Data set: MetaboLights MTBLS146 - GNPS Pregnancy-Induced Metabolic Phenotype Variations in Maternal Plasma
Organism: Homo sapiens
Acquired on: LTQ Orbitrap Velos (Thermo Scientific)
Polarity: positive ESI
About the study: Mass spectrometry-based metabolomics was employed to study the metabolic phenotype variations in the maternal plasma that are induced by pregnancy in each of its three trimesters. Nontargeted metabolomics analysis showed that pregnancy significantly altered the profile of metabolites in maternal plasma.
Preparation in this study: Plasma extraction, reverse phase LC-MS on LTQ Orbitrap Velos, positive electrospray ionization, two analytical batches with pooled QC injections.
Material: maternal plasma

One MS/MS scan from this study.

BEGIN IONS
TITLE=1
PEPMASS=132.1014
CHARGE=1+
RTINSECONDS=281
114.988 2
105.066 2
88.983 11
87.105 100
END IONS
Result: Composition C6H14NO2+; not identified further.
Possible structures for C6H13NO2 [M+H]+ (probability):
Isoleucine, CCC(C)C(N)C(=O)O: 0.09
Leucine, CC(C)CC(N)C(=O)O: 0.04
none of these: 0.87
